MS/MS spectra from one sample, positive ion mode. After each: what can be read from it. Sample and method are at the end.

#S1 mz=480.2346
86.0968	110 [C5H12N+]
113.1074	47 [C6H13N2+]
120.0811	47 [C8H10N+]
130.0654	190 [C9H8N+]
132.0811	77 [C9H10N+]
141.1023	134 [C7H13N2O+]
144.0810	397 [C10H10N+]
156.0811	174 [C11H10N+]
159.0919	103 [C10H11N2+]
168.0811	111 [C12H10N+]
170.0601	154 [C11H8NO+]
183.0921	91 [C12H11N2+]
194.0967	44 [C14H12N+]
195.0917	50 [C13H11N2+]
210.0916	602 [C14H12NO+]
222.0918	103 [C15H12NO+]
236.0710	70 [C15H10NO2+]
240.1022	470 [C15H14NO2+]
255.1134	71 [C15H15N2O2+]
258.1125	488 [C15H16NO3+]
267.1130	81
276.1240	148 [C15H18NO4+]
285.1238	99 [C16H17N2O3+]
301.1543	218 [C17H21N2O3+]
303.1343	83 [C16H19N2O4+]
318.1820	68 [C17H24N3O3+]
342.1838	63 [C19H24N3O3+]
367.1664	69 [C21H23N2O4+]
379.1672	155 [C22H23N2O4+]
384.1919	47 [C21H26N3O4+]
396.1922	558 [C22H26N3O4+]
414.2037	65 [C22H28N3O5+]
426.2034	179 [C23H28N3O5+]
444.2146	386 [C23H30N3O6+]
462.2247	451 [C23H32N3O7+]
480.2351	1000 [precursor]
Best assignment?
C23H34N3O8+; most likely C23H33N3O8 as [M+H]+. No structure assigned. Confidence 0.93. Retention 3.4 min.

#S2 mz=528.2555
86.0967	385 [C5H12N+]
115.0509	36
120.0810	253 [C8H10N+]
126.0916	36
127.1237	35
138.0554	150 [C7H8NO2+]
138.0918	63 [C8H12NO+]
155.1187	121 [C8H15N2O+]
160.0771	46 [C10H10NO+]
164.1080	58 [C10H14NO+]
166.0864	58 [C9H12NO2+]
168.0662	49 [C8H10NO3+]
173.1292	181 [C8H17N2O2+]
197.1291	40
201.1254	37
204.0878	179 [C8H14NO5+]
207.1135	47 [C11H15N2O2+]
212.1290	62 [C11H18NO3+]
251.1393	962 [C13H19N2O3+]
263.1402	65 [C14H19N2O3+]
270.1324	38
279.1350	373 [C14H19N2O4+]
279.1653	47
281.1492	309 [C14H21N2O4+]
285.1237	259 [C16H17N2O3+]
299.1612	197 [C14H23N2O5+]
309.1456	121 [C15H21N2O5+]
313.1188	51
315.1341	58
317.1722	117
345.1678	109
357.1830	44
444.2134	1000 [C23H30N3O6+]
474.2239	299 [C24H32N3O7+]
510.2449	440 [C24H36N3O9+]
528.2617	503 [precursor]
Which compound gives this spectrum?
C24H38N3O10+; most likely C24H37N3O10 as [M+H]+. No structure assigned. Confidence 0.99. Retention 3.2 min.

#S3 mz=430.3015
59.0497	325 [C3H7O+]
87.0446	87 [C4H7O2+]
89.0599	1000 [C4H9O2+]
101.0599	34
103.0755	217 [C5H11O2+]
131.0707	34
133.0861	480 [C6H13O3+]
147.1018	128 [C7H15O3+]
177.1124	111 [C8H17O4+]
191.1275	76 [C9H19O4+]
235.1539	38
253.1644	34
355.2337	120 [C16H35O8+]
413.2752	687 [C19H41O9+]
430.3013	302 [precursor]
What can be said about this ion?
C19H44NO9+; most likely C19H40O9 as [M+NH4]+. No structure assigned. Class: Organooxygen compounds. Confidence 0.98. Retention 3.6 min.

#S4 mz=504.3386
59.0497	138 [C3H7O+]
87.0442	169 [C4H7O2+]
89.0599	1000 [C4H9O2+]
103.0754	69 [C5H11O2+]
131.0704	46 [C6H11O3+]
133.0861	484 [C6H13O3+]
147.1019	51 [C7H15O3+]
177.1124	101 [C8H17O4+]
429.2666	51 [C19H41O10+]
487.3122	264 [C22H47O11+]
504.3387	450 [precursor]
Which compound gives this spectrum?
C22H50NO11+; most likely C22H46O11 as [M+NH4]+. No structure assigned. Class: Organooxygen compounds. Confidence 0.99. Retention 3.6 min.
Candidates for C22H46O11 [M+NH4]+, with the chance of each: CC(O)COC(C)COCCOCCOCCOCCOCCOCCOCCOCCO (in silico), p=0.08; COCCOCCOCCOCCOCCOCCOCCOCCOCCOCCOC, p=0.08; COCCOCCOCCOCCOCCOCCOCCOCCOCCOCCCO, p=0.03; something else, p=0.81

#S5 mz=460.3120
59.0497	123 [C3H7O+]
87.0443	110 [C4H7O2+]
89.0599	1000 [C4H9O2+]
103.0757	72 [C5H11O2+]
131.0705	32
133.0861	465 [C6H13O3+]
147.1018	64 [C7H15O3+]
177.1125	108 [C8H17O4+]
385.2438	82 [C17H37O9+]
443.2858	452 [C20H43O10+]
460.3126	391 [precursor]
What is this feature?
C20H46NO10+; most likely C20H42O10 as [M+NH4]+. No structure assigned. Class: Organooxygen compounds. Confidence 0.99. Retention 3.4 min.
Candidates for C20H42O10 [M+NH4]+, with the chance of each: CC(O)COC(C)COCCOCCOCCOCCOCCOCCOCCO (in silico), p=0.09; CC(CO)OCC(C)OCCOCCOCCOCCOCCOCCOCCO (in silico), p=0.06; something else, p=0.85

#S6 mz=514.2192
85.0286	64 [C4H5O2+]
91.0543	110 [C7H7+]
120.0809	179 [C8H10N+]
130.0653	357 [C9H8N+]
132.0810	105 [C9H10N+]
144.0809	585 [C10H10N+]
146.0602	75 [C9H8NO+]
156.0809	258 [C11H10N+]
159.0920	165 [C10H11N2+]
166.0863	56 [C9H12NO2+]
168.0811	122 [C12H10N+]
170.0602	287 [C11H8NO+]
175.0865	211 [C10H11N2O+]
183.0919	113 [C12H11N2+]
196.0761	51 [C13H10NO+]
198.0916	60 [C13H12NO+]
210.0913	599 [C14H12NO+]
222.0918	96 [C15H12NO+]
225.1027	62 [C14H13N2O+]
236.0706	56 [C15H10NO2+]
240.1021	541 [C15H14NO2+]
248.0706	53 [C16H10NO2+]
249.1022	56 [C16H13N2O+]
258.1127	585 [C15H16NO3+]
267.1119	117 [C16H15N2O2+]
276.1229	165 [C15H18NO4+]
285.1230	134 [C16H17N2O3+]
303.1341	151 [C16H19N2O4+]
335.1390	237 [C20H19N2O3+]
352.1661	109 [C20H22N3O3+]
413.1485	116 [C25H21N2O4+]
430.1770	439 [C25H24N3O4+]
460.1868	197 [C26H26N3O5+]
478.1984	364 [C26H28N3O6+]
496.2084	503 [C26H30N3O7+]
514.2187	1000 [precursor]
Which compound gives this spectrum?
C26H32N3O8+; most likely C26H31N3O8 as [M+H]+. No structure assigned. Confidence 0.99. Retention 3.3 min.

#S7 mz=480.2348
85.0287	46 [C4H5O2+]
85.0399	67 [C3H5N2O+]
86.0966	116 [C5H12N+]
113.1075	62 [C6H13N2+]
130.0653	218 [C9H8N+]
132.0812	65 [C9H10N+]
138.0552	65 [C7H8NO2+]
141.1023	142 [C7H13N2O+]
144.0809	395 [C10H10N+]
156.0809	212 [C11H10N+]
159.0920	110 [C10H11N2+]
168.0811	96 [C12H10N+]
170.0605	200 [C11H8NO+]
183.0921	97 [C12H11N2+]
195.0924	46 [C13H11N2+]
210.0915	605 [C14H12NO+]
221.1290	71 [C12H17N2O2+]
222.0922	124 [C15H12NO+]
240.1023	427 [C15H14NO2+]
248.0712	56 [C16H10NO2+]
255.1132	86 [C15H15N2O2+]
258.1125	453 [C15H16NO3+]
267.1135	79
276.1228	157 [C15H18NO4+]
285.1239	138 [C16H17N2O3+]
301.1543	209 [C17H21N2O3+]
303.1319	86
318.1821	102 [C17H24N3O3+]
367.1658	69 [C21H23N2O4+]
379.1655	121 [C22H23N2O4+]
396.1924	476 [C22H26N3O4+]
414.2033	199 [C22H28N3O5+]
426.2025	220 [C23H28N3O5+]
444.2137	356 [C23H30N3O6+]
462.2240	498 [C23H32N3O7+]
480.2345	1000 [precursor]
What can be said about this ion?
C23H34N3O8+; most likely C23H33N3O8 as [M+H]+. No structure assigned. Confidence 0.93. Retention 3.3 min.

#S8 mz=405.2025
91.0544	55 [C7H7+]
120.0809	58 [C8H10N+]
130.0654	34
143.0857	86 [C11H11+]
164.1073	69 [C10H14NO+]
171.0807	178 [C12H11O+]
198.0916	281 [C13H12NO+]
210.1125	230 [C11H16NO3+]
228.1019	32
246.1125	38
311.1754	75 [C19H23N2O2+]
357.1815	1000 [C20H25N2O4+]
387.1920	117 [C21H27N2O5+]
405.2027	177 [precursor]
Identity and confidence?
Composition C21H29N2O6+; not identified further. Class: Carboxylic acids and derivatives. Confidence 0.94. Retention 3.0 min.

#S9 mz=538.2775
70.0656	363 [C4H8N+]
86.0967	91 [C5H12N+]
91.0545	33 [C7H7+]
98.0604	28 [C5H8NO+]
120.0809	99 [C8H10N+]
130.0650	28 [C9H8N+]
132.0812	38 [C9H10N+]
156.0811	30 [C11H10N+]
164.1081	31 [C10H14NO+]
171.0805	40 [C12H11O+]
194.1177	30 [C11H16NO2+]
198.0917	322 [C13H12NO+]
210.0923	35 [C14H12NO+]
217.1345	25 [C13H17N2O+]
228.1028	190 [C14H14NO2+]
229.1544	179 [C11H21N2O3+]
230.1393	137 [C11H20NO4+]
240.0547	29
246.1141	56 [C14H16NO3+]
261.1618	31
263.1394	42 [C14H19N2O3+]
264.1230	317 [C14H18NO4+]
268.7965	29
279.1346	39 [C14H19N2O4+]
282.1338	28 [C14H20NO5+]
295.1443	164 [C18H19N2O2+]
325.1551	26
343.1652	117 [C19H23N2O4+]
376.2244	55 [C20H30N3O4+]
454.2346	449 [C25H32N3O5+]
472.2082	86 [C24H30N3O7+]
484.2437	97 [C26H34N3O6+]
502.2559	570 [C26H36N3O7+]
510.2057	32
520.2637	222 [C26H38N3O8+]
538.2763	1000 [precursor]
Annotation?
C26H40N3O9+; most likely C26H39N3O9 as [M+H]+. No structure assigned. Class: Carboxylic acids and derivatives. Confidence 0.93. Retention 3.5 min.
Candidates for C26H39N3O9 [M+H]+, with the chance of each: CCC(C)C(NC(=O)C1CCCN1C(=O)C(Cc1ccccc1)NCC(=O)C(O)C(O)C(O)CO)C(=O)O (in silico), p=0.09; CC(C)CC(NC(=O)C1CCCN1C(=O)C(Cc1ccccc1)NCC(=O)C(O)C(O)C(O)CO)C(=O)O (in silico), p=0.07; something else, p=0.84

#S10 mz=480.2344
81.0339	65 [C5H5O+]
86.0966	241 [C5H12N+]
96.0444	58 [C5H6NO+]
108.0443	51 [C6H6NO+]
117.0703	37
128.1071	60 [C7H14NO+]
130.0652	153 [C9H8N+]
135.0804	81 [C9H11O+]
138.0554	37
141.1027	52 [C7H13N2O+]
144.0811	70 [C10H10N+]
146.0602	48 [C9H8NO+]
159.0919	54 [C10H11N2+]
164.1073	450 [C10H14NO+]
188.0709	348 [C11H10NO2+]
194.1180	121 [C11H16NO2+]
196.1335	128 [C11H18NO2+]
205.0972	142 [C11H13N2O2+]
210.0919	188 [C14H12NO+]
212.1283	156 [C11H18NO3+]
230.1390	312 [C11H20NO4+]
239.1388	68 [C12H19N2O3+]
240.1015	96 [C15H14NO2+]
258.1129	102 [C15H16NO3+]
283.1076	154
301.1546	39
313.1171	53
318.1816	105 [C17H24N3O3+]
331.1290	46 [C17H19N2O5+]
336.1321	58
396.1922	1000 [C22H26N3O4+]
408.1922	86 [C23H26N3O4+]
426.2035	216 [C23H28N3O5+]
444.2133	724 [C23H30N3O6+]
462.2231	360 [C23H32N3O7+]
480.2349	775 [precursor]
Annotation?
C23H34N3O8+; most likely C23H33N3O8 as [M+H]+. No structure assigned. Class: Carboxylic acids and derivatives. Confidence 0.94. Retention 3.0 min.
Candidates for C23H33N3O8 [M+H]+, with the chance of each: CC(C)CC(NCC(=O)C(O)C(O)C(O)CO)C(=O)NC(Cc1c[nH]c2ccccc12)C(=O)O (in silico), p=0.12; something else, p=0.88

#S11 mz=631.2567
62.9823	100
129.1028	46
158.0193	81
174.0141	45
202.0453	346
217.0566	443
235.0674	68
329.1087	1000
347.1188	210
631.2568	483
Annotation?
No annotation. Retention 3.4 min.

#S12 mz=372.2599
55.8946	55
59.0499	119 [C3H7O+]
89.0601	1000 [C4H9O2+]
91.9127	95
118.9157	77
133.0862	869 [C6H13O3+]
161.0814	86 [C7H13O4+]
297.2517	73
308.0943	81
355.2335	766 [C16H35O8+]
What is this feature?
C16H38NO8+; most likely C16H34O8 as [M+NH4]+. No structure assigned. Confidence 0.94. Retention 3.0 min.
Candidates for C16H34O8 [M+NH4]+, with the chance of each: COCCOCCOCCOCCOCCOCCOCCOC, p=0.08; CC(O)COC(C)COCCOCCOCCOCCOCCO (in silico), p=0.06; OCCCOCCOCCOCCOCCOCCOCCCO, p=0.04; something else, p=0.82

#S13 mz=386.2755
56.9158	35
59.0497	444 [C3H7O+]
63.9676	41
70.0657	38
89.0600	762 [C4H9O2+]
91.9102	66
103.0755	221 [C5H11O2+]
114.0919	329
133.0859	471 [C6H13O3+]
144.1109	50
147.1015	226 [C7H15O3+]
191.1281	83 [C9H19O4+]
205.1441	51 [C10H21O4+]
227.1756	76
311.2067	101 [C14H31O7+]
338.2154	62 [C15H32NO7+]
363.1216	49
369.2489	1000 [C17H37O8+]
What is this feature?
Composition C17H40NO8+; not identified further. Class: Organooxygen compounds. Confidence 1.00. Retention 3.4 min.

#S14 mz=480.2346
81.0337	71 [C5H5O+]
86.0966	255 [C5H12N+]
96.0444	52 [C5H6NO+]
108.0445	65 [C6H6NO+]
130.0651	143 [C9H8N+]
135.0803	66 [C9H11O+]
138.0553	44 [C7H8NO2+]
141.1026	56 [C7H13N2O+]
144.0807	122 [C10H10N+]
156.0807	43 [C11H10N+]
159.0917	47 [C10H11N2+]
164.1072	342 [C10H14NO+]
188.0709	260 [C11H10NO2+]
194.1176	84 [C11H16NO2+]
196.1331	86 [C11H18NO2+]
205.0973	116 [C11H13N2O2+]
210.0922	128 [C14H12NO+]
212.1279	97 [C11H18NO3+]
230.1392	267 [C11H20NO4+]
239.1392	61 [C12H19N2O3+]
240.1030	102 [C15H14NO2+]
258.1123	133 [C15H16NO3+]
261.1218	39
276.1233	48 [C15H18NO4+]
283.1080	158
301.1180	64 [C16H17N2O4+]
301.1534	38 [C17H21N2O3+]
318.1808	153 [C17H24N3O3+]
331.1291	51 [C17H19N2O5+]
396.1923	837 [C22H26N3O4+]
408.1919	65 [C23H26N3O4+]
414.2026	133 [C22H28N3O5+]
426.2029	255 [C23H28N3O5+]
444.2135	783 [C23H30N3O6+]
462.2239	402 [C23H32N3O7+]
480.2346	1000 [precursor]
What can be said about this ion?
C23H34N3O8+; most likely C23H33N3O8 as [M+H]+. No structure assigned. Confidence 0.94. Retention 3.1 min.
Candidates for C23H33N3O8 [M+H]+, with the chance of each: CC(C)CC(NCC(=O)C(O)C(O)C(O)CO)C(=O)NC(Cc1c[nH]c2ccccc12)C(=O)O (in silico), p=0.12; something else, p=0.88

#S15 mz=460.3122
87.0443	87 [C4H7O2+]
89.0599	1000 [C4H9O2+]
133.0860	672 [C6H13O3+]
177.1124	135 [C8H17O4+]
443.2848	469 [C20H43O10+]
460.3132	366 [precursor]
Best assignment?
C20H46NO10+; most likely C20H42O10 as [M+NH4]+. No structure assigned. Confidence 0.95. Retention 3.5 min.
Candidates for C20H42O10 [M+NH4]+, with the chance of each: OCCOCCOCCOCCOCCCCOCCOCCOCCOCCO, p=0.48; PEG-10EO, CCOCCOCCOCCOCCOCCOCCOCCOCCOCCO, p=0.08; something else, p=0.44

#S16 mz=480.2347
85.0286	53 [C4H5O2+]
86.0966	117 [C5H12N+]
113.1075	64 [C6H13N2+]
130.0654	243 [C9H8N+]
132.0810	97 [C9H10N+]
138.0554	49 [C7H8NO2+]
141.1025	196 [C7H13N2O+]
144.0810	487 [C10H10N+]
156.0811	241 [C11H10N+]
159.0920	158 [C10H11N2+]
168.0809	119 [C12H10N+]
170.0603	219 [C11H8NO+]
183.0920	147 [C12H11N2+]
195.0918	42 [C13H11N2+]
210.0917	566 [C14H12NO+]
222.0916	113 [C15H12NO+]
225.1024	50 [C14H13N2O+]
236.0708	49 [C15H10NO2+]
240.1023	527 [C15H14NO2+]
258.1127	526 [C15H16NO3+]
267.1125	105
276.1230	222 [C15H18NO4+]
285.1228	96 [C16H17N2O3+]
301.1544	292 [C17H21N2O3+]
303.1349	90 [C16H19N2O4+]
318.1817	101 [C17H24N3O3+]
331.1539	47 [C19H23O5+]
342.1815	63 [C19H24N3O3+]
367.1659	63 [C21H23N2O4+]
379.1672	137 [C22H23N2O4+]
396.1924	420 [C22H26N3O4+]
426.2028	210 [C23H28N3O5+]
444.2133	357 [C23H30N3O6+]
445.1980	56 [C23H29N2O7+]
462.2242	449 [C23H32N3O7+]
480.2347	1000 [precursor]
What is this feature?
C23H34N3O8+; most likely C23H33N3O8 as [M+H]+. No structure assigned. Confidence 0.93. Retention 3.2 min.

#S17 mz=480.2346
86.0967	103 [C5H12N+]
113.1073	47 [C6H13N2+]
130.0653	189 [C9H8N+]
132.0810	67 [C9H10N+]
141.1023	156 [C7H13N2O+]
144.0810	364 [C10H10N+]
156.0810	211 [C11H10N+]
159.0919	119 [C10H11N2+]
168.0810	93 [C12H10N+]
170.0604	181 [C11H8NO+]
183.0920	81 [C12H11N2+]
187.1078	36 [C8H15N2O3+]
195.0917	38 [C13H11N2+]
210.0917	541 [C14H12NO+]
221.1285	58 [C12H17N2O2+]
222.0923	85 [C15H12NO+]
236.0723	42 [C15H10NO2+]
240.1023	394 [C15H14NO2+]
258.1127	469 [C15H16NO3+]
267.1124	81
276.1233	131 [C15H18NO4+]
285.1227	100 [C16H17N2O3+]
301.1539	235 [C17H21N2O3+]
303.1339	67 [C16H19N2O4+]
318.1807	82 [C17H24N3O3+]
331.1558	34 [C19H23O5+]
342.1819	52 [C19H24N3O3+]
367.1656	68 [C21H23N2O4+]
379.1660	140 [C22H23N2O4+]
384.1931	36 [C21H26N3O4+]
396.1923	443 [C22H26N3O4+]
414.2024	92 [C22H28N3O5+]
426.2031	233 [C23H28N3O5+]
444.2135	359 [C23H30N3O6+]
462.2239	475 [C23H32N3O7+]
480.2345	1000 [precursor]
Annotation?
C23H34N3O8+; most likely C23H33N3O8 as [M+H]+. No structure assigned. Confidence 0.93. Retention 3.2 min.

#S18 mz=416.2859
59.0497	134 [C3H7O+]
87.0443	65 [C4H7O2+]
89.0599	1000 [C4H9O2+]
101.0600	36
103.0755	125 [C5H11O2+]
133.0861	608 [C6H13O3+]
147.1018	163 [C7H15O3+]
177.1123	115 [C8H17O4+]
191.1281	90 [C9H19O4+]
399.2595	785 [C18H39O9+]
416.2856	221 [precursor]
Identity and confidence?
C18H42NO9+; most likely C18H38O9 as [M+NH4]+. No structure assigned. Confidence 0.98. Retention 3.2 min.
Candidates for C18H38O9 [M+NH4]+, with the chance of each: CC(O)COC(C)COCCOCCOCCOCCOCCOCCO (in silico), p=0.13; COCCOCCOCCOCCOCCOCCOCCOCCCO, p=0.05; COCCOCCOCCOCCOCCOCCOCCOCCOC, p=0.05; CC(CO)OCC(C)OCCOCCOCCOCCOCCOCCO (in silico), p=0.03; something else, p=0.74

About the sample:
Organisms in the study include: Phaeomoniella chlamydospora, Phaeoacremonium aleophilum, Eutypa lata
Instrument: Q Exactive
Material: fungal culture extract
Project: Fungal Siderophores
Tags: Wine, Fungus, Siderophore
